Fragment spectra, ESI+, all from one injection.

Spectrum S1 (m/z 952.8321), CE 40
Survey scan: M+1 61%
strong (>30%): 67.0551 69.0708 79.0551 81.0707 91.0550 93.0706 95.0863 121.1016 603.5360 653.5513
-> triacylglycerol; TG 58:6; C61H106O6; [M+NH4]+. RT 10.8 min.
Peak formulas, by exact mass: 67.0551 C5H7+; 69.0708 C5H9+; 79.0551 C6H7+; 81.0707 C6H9+; 91.0550 C7H7+; 93.0706 C7H9+; 95.0863 C7H11+; 121.1016 C9H13+

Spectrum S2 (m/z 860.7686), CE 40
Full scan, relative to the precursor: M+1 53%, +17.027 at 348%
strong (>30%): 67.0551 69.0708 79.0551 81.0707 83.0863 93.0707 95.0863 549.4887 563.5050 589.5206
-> triacylglycerol; TG 51:3; C54H98O6; [M+NH4]+. Only the total of carbons and double bonds is known. RT 10.5 min.
Peak formulas, by exact mass: 67.0551 C5H7+; 69.0708 C5H9+; 79.0551 C6H7+; 81.0707 C6H9+; 83.0863 C6H11+; 93.0707 C7H9+; 95.0863 C7H11+

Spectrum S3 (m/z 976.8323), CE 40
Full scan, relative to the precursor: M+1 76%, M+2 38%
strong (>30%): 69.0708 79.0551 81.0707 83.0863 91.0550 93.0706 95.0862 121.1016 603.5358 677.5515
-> The ion is C63H110NO6+. Class: Glycerolipids. Estimated probability 0.99. RT 10.6 min.
Peak formulas, by exact mass: 69.0708 C5H9+; 79.0551 C6H7+; 81.0707 C6H9+; 83.0863 C6H11+; 91.0550 C7H7+; 93.0706 C7H9+; 95.0862 C7H11+; 121.1016 C9H13+

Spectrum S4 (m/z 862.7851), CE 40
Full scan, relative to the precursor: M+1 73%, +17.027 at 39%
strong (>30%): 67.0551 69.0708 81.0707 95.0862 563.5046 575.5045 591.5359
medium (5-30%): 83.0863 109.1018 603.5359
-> [M+NH4]+ of TG 51:2, C54H100O6 (rule-based lipid annotation). Only the total of carbons and double bonds is known. RT 10.6 min.
Peak formulas, by exact mass: 67.0551 C5H7+; 69.0708 C5H9+; 81.0707 C6H9+; 83.0863 C6H11+; 95.0862 C7H11+; 109.1018 C8H13+

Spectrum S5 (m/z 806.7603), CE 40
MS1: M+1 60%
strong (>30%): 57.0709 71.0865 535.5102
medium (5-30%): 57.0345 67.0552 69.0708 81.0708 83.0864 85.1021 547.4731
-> Likely formula C51H96O5 ([M+NH4]+, ion C51H100NO5+). Class: Glycerolipids. Estimated probability 0.91. RT 10.8 min.
Peak formulas, by exact mass: 57.0345 C3H5O+; 57.0709 C4H9+; 67.0552 C5H7+; 69.0708 C5H9+; 71.0865 C5H11+; 81.0708 C6H9+; 83.0864 C6H11+; 85.1021 C6H13+; 535.5102 C35H67O3+

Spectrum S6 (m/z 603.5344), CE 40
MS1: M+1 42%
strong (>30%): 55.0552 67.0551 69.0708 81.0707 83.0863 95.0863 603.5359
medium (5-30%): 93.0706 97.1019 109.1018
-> The ion is C39H71O4+. Estimated probability 1.00. RT 10.5 min.
Peak formulas, by exact mass: 55.0552 C4H7+; 67.0551 C5H7+; 69.0708 C5H9+; 81.0707 C6H9+; 83.0863 C6H11+; 93.0706 C7H9+; 95.0863 C7H11+; 97.1019 C7H13+; 109.1018 C8H13+; 603.5359 precursor

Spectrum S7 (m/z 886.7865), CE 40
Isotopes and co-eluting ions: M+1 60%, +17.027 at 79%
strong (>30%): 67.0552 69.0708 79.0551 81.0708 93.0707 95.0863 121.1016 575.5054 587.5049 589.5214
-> Level 3: TG 53:4 | C56H100O6 | [M+NH4]+. Sum composition; the individual chains are not resolved. RT 10.6 min.
Peak formulas, by exact mass: 67.0552 C5H7+; 69.0708 C5H9+; 79.0551 C6H7+; 81.0708 C6H9+; 93.0707 C7H9+; 95.0863 C7H11+; 121.1016 C9H13+; 575.5054 C37H67O4+; 589.5214 C38H69O4+

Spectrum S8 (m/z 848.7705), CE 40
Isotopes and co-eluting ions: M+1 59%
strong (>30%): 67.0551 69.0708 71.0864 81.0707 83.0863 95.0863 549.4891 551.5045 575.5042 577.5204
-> Level 3: TG 50:2 | C53H98O6 | [M+NH4]+. RT 10.7 min.
Peak formulas, by exact mass: 67.0551 C5H7+; 69.0708 C5H9+; 71.0864 C5H11+; 81.0707 C6H9+; 83.0863 C6H11+; 95.0863 C7H11+

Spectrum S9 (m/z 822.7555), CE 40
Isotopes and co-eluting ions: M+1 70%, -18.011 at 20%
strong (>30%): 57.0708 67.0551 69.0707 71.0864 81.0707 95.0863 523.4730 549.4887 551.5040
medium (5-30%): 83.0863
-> Level 3: TG 48:1 | C51H96O6 | [M+NH4]+. RT 10.7 min.
Peak formulas, by exact mass: 57.0708 C4H9+; 67.0551 C5H7+; 69.0707 C5H9+; 71.0864 C5H11+; 81.0707 C6H9+; 83.0863 C6H11+; 95.0863 C7H11+

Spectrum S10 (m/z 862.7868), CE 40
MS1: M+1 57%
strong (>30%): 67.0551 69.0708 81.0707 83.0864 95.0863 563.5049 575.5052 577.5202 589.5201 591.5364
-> [M+NH4]+ of TG 51:2, C54H100O6 (rule-based lipid annotation). Only the total of carbons and double bonds is known. RT 10.7 min.
Peak formulas, by exact mass: 67.0551 C5H7+; 69.0708 C5H9+; 81.0707 C6H9+; 83.0864 C6H11+; 95.0863 C7H11+

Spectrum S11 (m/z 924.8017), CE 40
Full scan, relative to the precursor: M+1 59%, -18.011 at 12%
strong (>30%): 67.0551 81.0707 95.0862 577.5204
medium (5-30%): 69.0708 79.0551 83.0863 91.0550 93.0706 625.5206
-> Level 3: TG 56:6 | C59H102O6 | [M+NH4]+. RT 10.6 min.
Peak formulas, by exact mass: 67.0551 C5H7+; 69.0708 C5H9+; 79.0551 C6H7+; 81.0707 C6H9+; 83.0863 C6H11+; 91.0550 C7H7+; 93.0706 C7H9+; 95.0862 C7H11+

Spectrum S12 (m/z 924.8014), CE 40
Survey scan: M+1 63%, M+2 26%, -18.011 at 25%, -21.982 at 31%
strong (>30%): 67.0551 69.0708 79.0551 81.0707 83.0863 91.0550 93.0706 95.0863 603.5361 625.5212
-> [M+NH4]+ of TG 56:6, C59H102O6 (rule-based lipid annotation). RT 10.6 min.
Peak formulas, by exact mass: 67.0551 C5H7+; 69.0708 C5H9+; 79.0551 C6H7+; 81.0707 C6H9+; 83.0863 C6H11+; 91.0550 C7H7+; 93.0706 C7H9+; 95.0863 C7H11+; 625.5212 C41H69O4+

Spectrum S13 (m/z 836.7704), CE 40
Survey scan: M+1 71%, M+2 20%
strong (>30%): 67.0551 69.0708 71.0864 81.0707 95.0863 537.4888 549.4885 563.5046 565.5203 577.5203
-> [M+NH4]+ of TG 49:1, C52H98O6 (rule-based lipid annotation). Only the total of carbons and double bonds is known. RT 10.7 min.
Peak formulas, by exact mass: 67.0551 C5H7+; 69.0708 C5H9+; 71.0864 C5H11+; 81.0707 C6H9+; 95.0863 C7H11+

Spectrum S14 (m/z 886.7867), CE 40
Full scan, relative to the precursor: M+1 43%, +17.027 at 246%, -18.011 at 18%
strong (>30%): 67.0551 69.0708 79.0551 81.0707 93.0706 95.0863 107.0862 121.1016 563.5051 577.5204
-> Lipid: TG 53:4 (C56H100O6, [M+NH4]+). Sum composition; the individual chains are not resolved. RT 10.6 min.
Peak formulas, by exact mass: 67.0551 C5H7+; 69.0708 C5H9+; 79.0551 C6H7+; 81.0707 C6H9+; 93.0706 C7H9+; 95.0863 C7H11+; 107.0862 C8H11+; 121.1016 C9H13+

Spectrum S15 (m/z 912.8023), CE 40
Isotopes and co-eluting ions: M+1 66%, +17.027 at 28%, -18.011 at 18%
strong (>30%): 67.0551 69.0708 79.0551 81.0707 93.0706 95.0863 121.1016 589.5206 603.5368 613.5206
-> triacylglycerol; TG 55:5; C58H102O6; [M+NH4]+. Only the total of carbons and double bonds is known. RT 10.6 min.
Peak formulas, by exact mass: 67.0551 C5H7+; 69.0708 C5H9+; 79.0551 C6H7+; 81.0707 C6H9+; 93.0706 C7H9+; 95.0863 C7H11+; 121.1016 C9H13+; 603.5368 C39H71O4+

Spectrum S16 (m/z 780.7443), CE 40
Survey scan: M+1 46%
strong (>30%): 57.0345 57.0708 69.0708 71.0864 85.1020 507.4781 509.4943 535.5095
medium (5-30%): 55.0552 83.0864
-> The ion is C49H98NO5+. Class: Glycerolipids. Estimated probability 0.97. RT 10.7 min.
Peak formulas, by exact mass: 55.0552 C4H7+; 57.0345 C3H5O+; 57.0708 C4H9+; 69.0708 C5H9+; 71.0864 C5H11+; 83.0864 C6H11+; 85.1020 C6H13+

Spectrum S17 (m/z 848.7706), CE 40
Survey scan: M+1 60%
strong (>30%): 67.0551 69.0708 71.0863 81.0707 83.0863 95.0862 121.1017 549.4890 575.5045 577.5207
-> Level 3: TG 50:2 | C53H98O6 | [M+NH4]+. Sum composition; the individual chains are not resolved. RT 10.6 min.
Peak formulas, by exact mass: 67.0551 C5H7+; 69.0708 C5H9+; 71.0863 C5H11+; 81.0707 C6H9+; 83.0863 C6H11+; 95.0862 C7H11+; 121.1017 C9H13+

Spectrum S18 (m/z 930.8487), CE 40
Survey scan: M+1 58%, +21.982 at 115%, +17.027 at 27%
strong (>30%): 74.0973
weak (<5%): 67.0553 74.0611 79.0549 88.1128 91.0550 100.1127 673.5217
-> The ion is C59H112NO6+. Class: Glycerolipids. Estimated probability 0.97. RT 10.6 min.

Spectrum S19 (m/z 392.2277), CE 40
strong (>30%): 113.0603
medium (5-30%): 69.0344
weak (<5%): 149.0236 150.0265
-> Likely formula C18H30O8 ([M+NH4]+, ion C18H34NO8+). Estimated probability 0.98. RT 10.6 min.
Structure candidates for C18H30O8 [M+NH4]+, most likely first: C=C(C)C(=O)OCCOCCOCCOCCOCCOC(=O)C(=C)C: 0.53; none of these: 0.47
Peak formulas, by exact mass: 69.0344 C4H5O+; 113.0603 C6H9O2+

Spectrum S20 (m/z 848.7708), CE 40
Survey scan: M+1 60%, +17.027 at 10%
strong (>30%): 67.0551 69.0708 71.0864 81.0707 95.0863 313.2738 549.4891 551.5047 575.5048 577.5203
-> [M+NH4]+ of TG 50:2, C53H98O6 (rule-based lipid annotation). Only the total of carbons and double bonds is known. RT 10.8 min.
Peak formulas, by exact mass: 67.0551 C5H7+; 69.0708 C5H9+; 71.0864 C5H11+; 81.0707 C6H9+; 95.0863 C7H11+

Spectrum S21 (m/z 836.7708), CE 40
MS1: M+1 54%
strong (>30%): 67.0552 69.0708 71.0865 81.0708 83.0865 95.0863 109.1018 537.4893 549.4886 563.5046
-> Level 3: TG 49:1 | C52H98O6 | [M+NH4]+. RT 10.6 min.
Peak formulas, by exact mass: 67.0552 C5H7+; 69.0708 C5H9+; 71.0865 C5H11+; 81.0708 C6H9+; 83.0865 C6H11+; 95.0863 C7H11+; 109.1018 C8H13+

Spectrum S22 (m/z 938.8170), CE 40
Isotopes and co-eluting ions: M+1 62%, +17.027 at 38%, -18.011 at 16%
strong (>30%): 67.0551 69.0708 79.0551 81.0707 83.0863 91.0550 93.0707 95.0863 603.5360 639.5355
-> The ion is C60H108NO6+. Class: Glycerolipids. Estimated probability 0.93. RT 10.7 min.
Peak formulas, by exact mass: 67.0551 C5H7+; 69.0708 C5H9+; 79.0551 C6H7+; 81.0707 C6H9+; 83.0863 C6H11+; 91.0550 C7H7+; 93.0707 C7H9+; 95.0863 C7H11+

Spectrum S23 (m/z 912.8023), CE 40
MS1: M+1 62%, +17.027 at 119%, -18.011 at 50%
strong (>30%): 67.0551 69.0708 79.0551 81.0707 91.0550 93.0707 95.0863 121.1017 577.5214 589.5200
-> Lipid: TG 55:5 (C58H102O6, [M+NH4]+). RT 10.7 min.
Peak formulas, by exact mass: 67.0551 C5H7+; 69.0708 C5H9+; 79.0551 C6H7+; 81.0707 C6H9+; 91.0550 C7H7+; 93.0707 C7H9+; 95.0863 C7H11+; 121.1017 C9H13+; 577.5214 C37H69O4+

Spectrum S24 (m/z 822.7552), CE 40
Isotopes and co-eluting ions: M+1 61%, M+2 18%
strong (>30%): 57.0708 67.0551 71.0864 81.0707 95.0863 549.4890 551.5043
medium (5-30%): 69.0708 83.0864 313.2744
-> Level 3: TG 48:1 | C51H96O6 | [M+NH4]+. Only the total of carbons and double bonds is known. RT 10.6 min.
Peak formulas, by exact mass: 57.0708 C4H9+; 67.0551 C5H7+; 69.0708 C5H9+; 71.0864 C5H11+; 81.0707 C6H9+; 83.0864 C6H11+; 95.0863 C7H11+

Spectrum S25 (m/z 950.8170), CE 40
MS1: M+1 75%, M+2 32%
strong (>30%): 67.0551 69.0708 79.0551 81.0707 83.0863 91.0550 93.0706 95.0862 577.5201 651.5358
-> The ion is C61H108NO6+. Class: Glycerolipids. Estimated probability 1.00. RT 10.6 min.
Peak formulas, by exact mass: 67.0551 C5H7+; 69.0708 C5H9+; 79.0551 C6H7+; 81.0707 C6H9+; 83.0863 C6H11+; 91.0550 C7H7+; 93.0706 C7H9+; 95.0862 C7H11+

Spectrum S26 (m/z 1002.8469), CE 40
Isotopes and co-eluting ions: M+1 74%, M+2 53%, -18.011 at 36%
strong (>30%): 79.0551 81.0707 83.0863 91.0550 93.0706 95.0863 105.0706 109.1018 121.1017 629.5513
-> The ion is C65H112NO6+. Estimated probability 0.99. RT 10.7 min.
Peak formulas, by exact mass: 79.0551 C6H7+; 81.0707 C6H9+; 83.0863 C6H11+; 91.0550 C7H7+; 93.0706 C7H9+; 95.0863 C7H11+; 105.0706 C8H9+; 109.1018 C8H13+; 121.1017 C9H13+

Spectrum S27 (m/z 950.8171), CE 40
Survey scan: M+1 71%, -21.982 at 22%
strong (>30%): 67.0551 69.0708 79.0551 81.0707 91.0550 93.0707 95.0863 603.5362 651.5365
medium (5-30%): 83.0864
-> Lipid: TG 58:7 (C61H104O6, [M+NH4]+). RT 10.6 min.
Peak formulas, by exact mass: 67.0551 C5H7+; 69.0708 C5H9+; 79.0551 C6H7+; 81.0707 C6H9+; 83.0864 C6H11+; 91.0550 C7H7+; 93.0707 C7H9+; 95.0863 C7H11+

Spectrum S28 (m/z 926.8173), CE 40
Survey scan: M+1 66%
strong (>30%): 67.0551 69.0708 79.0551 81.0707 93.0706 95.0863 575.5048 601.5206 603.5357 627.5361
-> Level 3: TG 56:5 | C59H104O6 | [M+NH4]+. Only the total of carbons and double bonds is known. RT 10.7 min.
Peak formulas, by exact mass: 67.0551 C5H7+; 69.0708 C5H9+; 79.0551 C6H7+; 81.0707 C6H9+; 93.0706 C7H9+; 95.0863 C7H11+

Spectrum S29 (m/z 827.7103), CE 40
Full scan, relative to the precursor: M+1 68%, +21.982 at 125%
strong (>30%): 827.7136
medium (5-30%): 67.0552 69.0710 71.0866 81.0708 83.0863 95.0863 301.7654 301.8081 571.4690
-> Best ion formula, uncertain: C51H96NaO6+. RT 10.6 min.
Peak formulas, by exact mass: 67.0552 C5H7+; 69.0710 C5H9+; 71.0866 C5H11+; 81.0708 C6H9+; 83.0863 C6H11+; 95.0863 C7H11+; 827.7136 precursor

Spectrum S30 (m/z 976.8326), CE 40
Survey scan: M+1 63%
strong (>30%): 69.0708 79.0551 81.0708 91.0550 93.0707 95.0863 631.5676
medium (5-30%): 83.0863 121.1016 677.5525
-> triacylglycerol; TG 60:8; C63H106O6; [M+NH4]+. RT 10.8 min.
Peak formulas, by exact mass: 69.0708 C5H9+; 79.0551 C6H7+; 81.0708 C6H9+; 83.0863 C6H11+; 91.0550 C7H7+; 93.0707 C7H9+; 95.0863 C7H11+; 121.1016 C9H13+

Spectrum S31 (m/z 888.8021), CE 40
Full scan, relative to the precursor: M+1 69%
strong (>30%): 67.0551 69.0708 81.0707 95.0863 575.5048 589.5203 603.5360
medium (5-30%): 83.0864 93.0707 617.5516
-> Level 3: TG 53:3 | C56H102O6 | [M+NH4]+. Sum composition; the individual chains are not resolved. RT 10.7 min.
Peak formulas, by exact mass: 67.0551 C5H7+; 69.0708 C5H9+; 81.0707 C6H9+; 83.0864 C6H11+; 93.0707 C7H9+; 95.0863 C7H11+

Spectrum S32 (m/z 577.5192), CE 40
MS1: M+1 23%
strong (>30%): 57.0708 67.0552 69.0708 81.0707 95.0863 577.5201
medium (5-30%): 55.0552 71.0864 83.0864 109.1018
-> The ion is C37H69O4+. Class: Glycerolipids. Estimated probability 1.00. RT 10.8 min.
Peak formulas, by exact mass: 55.0552 C4H7+; 57.0708 C4H9+; 67.0552 C5H7+; 69.0708 C5H9+; 71.0864 C5H11+; 81.0707 C6H9+; 83.0864 C6H11+; 95.0863 C7H11+; 109.1018 C8H13+; 577.5201 precursor

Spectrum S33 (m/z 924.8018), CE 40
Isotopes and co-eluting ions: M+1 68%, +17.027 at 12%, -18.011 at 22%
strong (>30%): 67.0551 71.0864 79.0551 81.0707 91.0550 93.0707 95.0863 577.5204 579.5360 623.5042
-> triacylglycerol; TG 56:6; C59H102O6; [M+NH4]+. RT 10.7 min.
Peak formulas, by exact mass: 67.0551 C5H7+; 71.0864 C5H11+; 79.0551 C6H7+; 81.0707 C6H9+; 91.0550 C7H7+; 93.0707 C7H9+; 95.0863 C7H11+

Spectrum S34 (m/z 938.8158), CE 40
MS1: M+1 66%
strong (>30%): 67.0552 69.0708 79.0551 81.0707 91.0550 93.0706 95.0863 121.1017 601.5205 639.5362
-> Lipid: TG 57:6 (C60H104O6, [M+NH4]+). RT 10.6 min.
Peak formulas, by exact mass: 67.0552 C5H7+; 69.0708 C5H9+; 79.0551 C6H7+; 81.0707 C6H9+; 91.0550 C7H7+; 93.0706 C7H9+; 95.0863 C7H11+; 121.1017 C9H13+

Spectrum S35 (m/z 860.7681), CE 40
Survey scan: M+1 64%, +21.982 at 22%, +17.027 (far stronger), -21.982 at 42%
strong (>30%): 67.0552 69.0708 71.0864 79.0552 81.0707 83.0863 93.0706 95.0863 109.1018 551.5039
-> [M+NH4]+ of TG 51:3, C54H98O6 (rule-based lipid annotation). Only the total of carbons and double bonds is known. RT 10.6 min.
Peak formulas, by exact mass: 67.0552 C5H7+; 69.0708 C5H9+; 71.0864 C5H11+; 79.0552 C6H7+; 81.0707 C6H9+; 83.0863 C6H11+; 93.0706 C7H9+; 95.0863 C7H11+; 109.1018 C8H13+

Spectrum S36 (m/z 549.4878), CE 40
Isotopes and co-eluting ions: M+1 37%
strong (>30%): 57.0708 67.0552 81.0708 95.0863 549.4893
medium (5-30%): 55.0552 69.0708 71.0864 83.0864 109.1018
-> Likely formula C35H66O5 ([M+H-H2O]+, ion C35H65O4+). Class: Glycerolipids. Estimated probability 0.97. RT 10.6 min.
Peak formulas, by exact mass: 55.0552 C4H7+; 57.0708 C4H9+; 67.0552 C5H7+; 69.0708 C5H9+; 71.0864 C5H11+; 81.0708 C6H9+; 83.0864 C6H11+; 95.0863 C7H11+; 109.1018 C8H13+; 549.4893 precursor

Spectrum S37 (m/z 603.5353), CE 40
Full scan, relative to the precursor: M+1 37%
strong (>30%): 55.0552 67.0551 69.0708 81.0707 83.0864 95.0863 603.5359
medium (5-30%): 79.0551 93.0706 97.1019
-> The ion is C39H71O4+. Class: Glycerolipids. Estimated probability 1.00. RT 10.6 min.
Peak formulas, by exact mass: 55.0552 C4H7+; 67.0551 C5H7+; 69.0708 C5H9+; 79.0551 C6H7+; 81.0707 C6H9+; 83.0864 C6H11+; 93.0706 C7H9+; 95.0863 C7H11+; 97.1019 C7H13+; 603.5359 precursor

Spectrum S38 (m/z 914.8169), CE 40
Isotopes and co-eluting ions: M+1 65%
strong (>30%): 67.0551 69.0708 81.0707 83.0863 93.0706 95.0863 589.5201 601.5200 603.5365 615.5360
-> triacylglycerol; TG 55:4; C58H104O6; [M+NH4]+. Sum composition; the individual chains are not resolved. RT 10.8 min.
Peak formulas, by exact mass: 67.0551 C5H7+; 69.0708 C5H9+; 81.0707 C6H9+; 83.0863 C6H11+; 93.0706 C7H9+; 95.0863 C7H11+

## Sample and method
Species: Homo sapiens
Mass spectrometer: Thermo Q Exactive HF hybrid Orbitrap
Strain: A549
Material: A549 cells
Treatment: mock infection (DMEM only)
Time: 4 days
Study: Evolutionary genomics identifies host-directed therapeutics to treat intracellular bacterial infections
